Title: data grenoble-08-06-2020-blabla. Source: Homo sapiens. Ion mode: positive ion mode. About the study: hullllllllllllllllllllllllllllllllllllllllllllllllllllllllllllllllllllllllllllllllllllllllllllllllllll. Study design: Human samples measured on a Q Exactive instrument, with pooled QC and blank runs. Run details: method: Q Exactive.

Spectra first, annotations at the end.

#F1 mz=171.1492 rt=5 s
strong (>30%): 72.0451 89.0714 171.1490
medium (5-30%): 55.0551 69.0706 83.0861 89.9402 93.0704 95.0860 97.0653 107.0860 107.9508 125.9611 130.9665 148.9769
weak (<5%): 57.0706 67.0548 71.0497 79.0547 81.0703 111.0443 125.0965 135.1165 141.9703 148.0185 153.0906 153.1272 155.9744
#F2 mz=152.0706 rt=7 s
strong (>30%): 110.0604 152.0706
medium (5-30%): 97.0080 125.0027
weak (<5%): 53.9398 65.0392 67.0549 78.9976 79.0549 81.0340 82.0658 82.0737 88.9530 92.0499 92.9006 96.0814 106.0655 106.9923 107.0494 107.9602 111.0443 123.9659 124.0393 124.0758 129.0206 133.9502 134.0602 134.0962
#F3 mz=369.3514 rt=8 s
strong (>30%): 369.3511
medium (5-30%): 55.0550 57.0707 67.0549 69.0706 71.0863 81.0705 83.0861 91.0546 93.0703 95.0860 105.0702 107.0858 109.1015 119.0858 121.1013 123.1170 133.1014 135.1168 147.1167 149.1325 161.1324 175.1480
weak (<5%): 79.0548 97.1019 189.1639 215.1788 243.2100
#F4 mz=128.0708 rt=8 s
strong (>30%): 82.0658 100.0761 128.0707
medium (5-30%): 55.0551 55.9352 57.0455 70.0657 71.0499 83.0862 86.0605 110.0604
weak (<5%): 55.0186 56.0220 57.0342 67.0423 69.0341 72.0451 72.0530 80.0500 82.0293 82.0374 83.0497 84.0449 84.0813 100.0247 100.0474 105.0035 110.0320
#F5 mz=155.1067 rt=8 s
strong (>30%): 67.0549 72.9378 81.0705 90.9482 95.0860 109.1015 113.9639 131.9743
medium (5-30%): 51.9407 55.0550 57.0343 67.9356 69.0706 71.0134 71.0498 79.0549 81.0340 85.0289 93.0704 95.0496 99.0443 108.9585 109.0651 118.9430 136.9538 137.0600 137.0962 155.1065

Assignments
F1 (171.1492): Likely formula C9H18N2O ([M+H]+, ion C9H19N2O+).
Peak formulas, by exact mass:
  171.1490 = C9H19N2O+ precursor
  125.0965 = C8H13O+
  107.0860 = C8H11+
  97.0653 = C6H9O+
  95.0860 = C7H11+
  93.0704 = C7H9+
  89.0714 = C3H9N2O+
  83.0861 = C6H11+
  81.0703 = C6H9+
  79.0547 = C6H7+
  72.0451 = C3H6NO+
  71.0497 = C4H7O+
  69.0706 = C5H9+
  67.0548 = C5H7+
  57.0706 = C4H9+
  55.0551 = C4H7+
Possible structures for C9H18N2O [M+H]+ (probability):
  0.33 3-Cyclohexyl-1,1-dimethylurea, CN(C)C(=O)NC1CCCCC1
  0.67 none of these
F2 (152.0706): Tentative: Acetaminophen (C8H9NO2, [M+H]+), CC(=O)Nc1ccc(O)cc1, or a close isomer. The spectrum does not separate it from 3-Acetamidophenol (CC(=O)Nc1cccc(O)c1).
Peak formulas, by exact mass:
  152.0706 = C8H10NO2+ precursor
  134.0602 = C8H8NO+
  111.0443 = C6H7O2+
  110.0604 = C6H8NO+
  92.0499 = C6H6N+
  82.0658 = C5H8N+
  65.0392 = C5H5+
F3 (369.3514): Ion formula C27H45+; adduct and structure open. Likely class: Steroids and steroid derivatives.
Peak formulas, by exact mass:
  369.3511 = C27H45+ precursor
  189.1639 = C14H21+
  175.1480 = C13H19+
  161.1324 = C12H17+
  149.1325 = C11H17+
  147.1167 = C11H15+
  135.1168 = C10H15+
  133.1014 = C10H13+
  123.1170 = C9H15+
  121.1013 = C9H13+
  119.0858 = C9H11+
  109.1015 = C8H13+
  107.0858 = C8H11+
  105.0702 = C8H9+
  97.1019 = C7H13+
  95.0860 = C7H11+
  93.0703 = C7H9+
  91.0546 = C7H7+
  83.0861 = C6H11+
  81.0705 = C6H9+
  79.0548 = C6H7+
  71.0863 = C5H11+
  69.0706 = C5H9+
  67.0549 = C5H7+
  57.0707 = C4H9+
  55.0550 = C4H7+
Possible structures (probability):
  0.18 Cholestan-3-One, CC(C)CCCC(C)C1CCC2C3CCC4CC(=O)CCC4(C)C3CCC12C as [M+H-H2O]+
  0.07 5-beta-cholestan-3-beta,6-beta-diol, CC(C)CCCC(C)C1CCC2C3CC(O)C4CC(O)CCC4(C)C3CCC12C as [M+H-2H2O]+
  0.06 5beta-cholestane-3alpha,7alpha-diol, CC(C)CCCC(C)C1CCC2C3C(O)CC4CC(O)CCC4(C)C3CCC12C as [M+H-2H2O]+
  0.06 5alpha-Hydroxycholesterol, CC(C)CCCC(C)C1CCC2C3CCC4(O)CC(O)CCC4(C)C3CCC12C as [M+H-2H2O]+
  0.05 CC(C)CCCC(C)C1CCC2C3CCC4CC(O)CC(O)C4(C)C3CCC12C as [M+H-2H2O]+
  0.58 none of these
F4 (128.0708): Ion formula C6H10NO2+; adduct and structure open.
Peak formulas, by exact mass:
  128.0707 = C6H10NO2+ precursor
  110.0604 = C6H8NO+
  100.0761 = C5H10NO+
  86.0605 = C4H8NO+
  83.0497 = C5H7O+
  82.0658 = C5H8N+
  72.0451 = C3H6NO+
  71.0499 = C4H7O+
  70.0657 = C4H8N+
  69.0341 = C4H5O+
  57.0342 = C3H5O+
  55.0551 = C4H7+
  55.0186 = C3H3O+
F5 (155.1067): Ion formula C9H15O2+; adduct and structure open.
Peak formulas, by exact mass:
  155.1065 = C9H15O2+ precursor
  137.0962 = C9H13O+
  109.1015 = C8H13+
  109.0651 = C7H9O+
  99.0443 = C5H7O2+
  95.0860 = C7H11+
  95.0496 = C6H7O+
  93.0704 = C7H9+
  85.0289 = C4H5O2+
  81.0705 = C6H9+
  81.0340 = C5H5O+
  79.0549 = C6H7+
  71.0498 = C4H7O+
  71.0134 = C3H3O2+
  69.0706 = C5H9+
  67.0549 = C5H7+
  57.0343 = C3H5O+
  55.0550 = C4H7+
Possible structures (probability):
  0.09 5-pentyl-3H-furan-2-one, CCCCCC1=CCC(=O)O1 as [M+H]+
  0.06 4-oxononanoic acid, CCCCCC(=O)CCC(=O)O as [M+H-H2O]+
  0.85 none of these
